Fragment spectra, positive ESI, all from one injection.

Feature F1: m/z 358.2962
262.2528: 1000 <C18H32N+ (loss of C2H8O4)>
304.2632: 484 <C20H34NO+ (loss of 3 H2O)>
322.2739: 237 <C20H36NO2+ (loss of 2 H2O)>
97.0649: 56 <C6H9O+>
84.0809: 55 <C5H10N+>
86.0602: 54 <C4H8NO+>
280.2633: 44 <C18H34NO+ (loss of C2H6O3)>
Assignment: Composition C20H40NO4+; not identified further. It comes off at 3.9 min.

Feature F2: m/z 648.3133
648.3119: 1000 <C31H43N7NaO7+ (precursor)>
551.2590: 228 <C26H36N6NaO6+ (loss of C5H7NO)>
438.1751: 150
505.2514: 96
251.1376: 61
341.1235: 61
348.1909: 42
138.0525: 39
229.1545: 21 <C11H21N2O3+>
295.1156: 17
Assignment: Ion C31H43N7NaO7+, likely [M+Na]+ of C31H43N7O7; structure open. Likely class: Polypeptides. It comes off at 3.9 min.

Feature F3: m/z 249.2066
115.1118: 1000 <C7H15O+>
173.1537: 548 <C10H21O2+ (loss of C3H8O2)>
117.0908: 521 <C6H13O2+>
97.1012: 61 <C7H13+>
211.7984: 55
Assignment: Ion C13H29O4+, likely [M+H]+ of C13H28O4; structure open. Likely class: Organooxygen compounds. It comes off at 3.9 min.
Ranked candidates for C13H28O4 [M+H]+: Tri(propylene glycol) butyl ether, CCCCOCC(C)OCC(C)OCC(C)O 0.30 | 2-[2-(2-butoxypropoxy)propoxy]propan-1-ol, CCCCOC(C)COC(C)COC(C)CO 0.08 | 1-[1-(2-butoxypropoxy)propan-2-yloxy]propan-2-ol, CCCCOC(C)COCC(C)OCC(C)O 0.04 | none of these 0.58

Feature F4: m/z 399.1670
266.1287: 1000 <C16H16N3O+>
294.1235: 156 <C17H16N3O2+>
185.0706: 113 <C11H9N2O+>
213.0657: 102 <C12H9N2O2+>
248.1189: 77 <C16H14N3+>
Assignment: Ion C20H23N4O5+, likely [M+H]+ of C20H22N4O5; structure open. It comes off at 4.0 min.
Ranked candidates for C20H22N4O5 [M+H]+: CC(C)C(NC(=O)c1cc2c(cn1)[nH]c1ccccc12)C(=O)NC(CO)C(=O)O (in silico) 0.21 | none of these 0.79

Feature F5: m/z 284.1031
238.0976: 1000 <C14H12N3O+ (loss of CH2O2)>
185.0710: 626 <C11H9N2O+ (loss of C4H5NO2)>
284.1026: 500 <C15H14N3O3+ (precursor)>
213.0660: 459 <C12H9N2O2+ (loss of C3H5NO)>
Assignment: Ion C15H14N3O3+, likely [M+H]+ of C15H13N3O3; structure open. It comes off at 4.0 min.
Ranked candidates for C15H13N3O3 [M+H]+: 2-(9H-pyrido[3,4-b]indole-3-carbonylamino)propanoic acid, CC(NC(=O)c1cc2c(cn1)[nH]c1ccccc12)C(=O)O 0.29 | CC(NC(=O)c1nccc2c1[nH]c1ccccc12)C(=O)O (in silico) 0.15 | none of these 0.56

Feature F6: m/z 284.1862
109.1012: 1000 <C8H13+>
149.1325: 829 <C11H17+>
76.0396: 786 <C2H6NO2+>
107.0856: 585 <C8H11+>
163.1483: 383 <C12H19+>
284.1859: 364 <C15H26NO4+ (precursor)>
81.0700: 363 <C6H9+>
93.0700: 321 <C7H9+>
191.1429: 303 <C13H19O+ (loss of C2H7NO3)>
95.0856: 290 <C7H11+>
Assignment: Composition C15H26NO4+; not identified further. Likely class: Carboxylic acids and derivatives. It comes off at 4.0 min.

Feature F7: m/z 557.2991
360.1920: 1000 <C19H26N3O4+>
263.1393: 976 <C14H19N2O3+>
295.1642: 470 <C15H23N2O4+>
170.1178: 99 <C9H16NO2+>
390.2189: 57 <C24H28N3O2+>
98.0602: 53 <C5H8NO+>
128.9355: 50
257.2076: 46
83.0621: 44
Assignment: Ion C29H41N4O7+, likely [M+H]+ of C29H40N4O7; structure open. It comes off at 4.1 min.

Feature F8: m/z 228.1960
95.0856: 1000 <C7H11+>
175.1482: 671 <C13H19+ (loss of 2 H2O + NH3)>
109.1012: 612 <C8H13+>
81.0701: 405 <C6H9+>
83.0857: 363 <C6H11+>
97.1013: 255 <C7H13+>
133.1013: 227 <C10H13+ (loss of C3H13NO2)>
193.1590: 219 <C13H21O+ (loss of H2O + NH3)>
119.0856: 181 <C9H11+>
111.0807: 104 <C7H11O+>
Assignment: Composition C13H26NO2+; not identified further. It comes off at 4.1 min.

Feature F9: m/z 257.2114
257.2112: 1000 <C15H29O3+ (precursor)>
95.0856: 356 <C7H11+>
109.1013: 250 <C8H13+>
85.1013: 157 <C6H13+>
81.0701: 140 <C6H9+>
183.1746: 134 <C12H23O+ (loss of C3H6O2)>
201.1843: 127 <C12H25O2+ (loss of C3H4O)>
83.0856: 90 <C6H11+>
89.0598: 68
103.0755: 61 <C5H11O2+>
Assignment: Composition C15H29O3+; not identified further. Likely class: Glycerolipids. It comes off at 4.2 min.

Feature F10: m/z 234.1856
234.1852: 1000 <C15H24NO+ (precursor)>
189.1638: 860 <C14H21+ (loss of CH3NO)>
217.1589: 313 <C15H21O+ (loss of NH3)>
135.1170: 266 <C10H15+ (loss of C5H9NO)>
107.0857: 247 <C8H11+>
133.1012: 224 <C10H13+>
121.1010: 206 <C9H13+>
147.1167: 171 <C11H15+ (loss of C4H9NO)>
93.0701: 156 <C7H9+>
109.1013: 151 <C8H13+>
Assignment: Ion C15H24NO+, likely [M+H]+ of C15H23NO; structure open. It comes off at 4.2 min.

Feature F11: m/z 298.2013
90.0551: 1000 <C3H8NO2+>
149.1327: 829 <C11H17+>
107.0857: 378 <C8H11+>
109.1012: 377 <C8H13+>
93.0700: 301 <C7H9+>
81.0701: 288 <C6H9+>
173.1329: 284 <C13H17+>
95.0857: 274 <C7H11+>
191.1433: 244 <C13H19O+>
252.1958: 240 <C15H26NO2+ (loss of CH2O2)>
Assignment: Composition C16H28NO4+; not identified further. Likely class: Carboxylic acids and derivatives. It comes off at 4.2 min.

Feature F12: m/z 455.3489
112.0758: 1000 <C6H10NO+>
189.1235: 596 <C8H17N2O3+>
172.0970: 588 <C8H14NO3+>
437.3377: 429 <C25H45N2O4+ (loss of H2O)>
129.1022: 114 <C6H13N2O+>
419.3261: 96 <C25H43N2O3+ (loss of 2 H2O)>
130.0864: 96 <C6H12NO2+>
154.0863: 55 <C8H12NO2+>
171.1134: 40 <C8H15N2O2+>
Assignment: Ion C25H47N2O5+, likely [M+H]+ of C25H46N2O5; structure open. It comes off at 4.3 min.

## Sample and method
Organism or sample type: Bacillus cereus
Mass spectrometer: Q Exactive
Study design: Bacillus cereus AH187 wild type and mutant strains were grown on solid LB medium for 48 h. The design compares mutants with the wild type by untargeted mass spectrometry.
Preparation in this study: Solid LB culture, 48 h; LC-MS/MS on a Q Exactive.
Strain: AH187
Medium: LB agar
Time: 48 h
Genotype: wild type
Data set: Baccereus
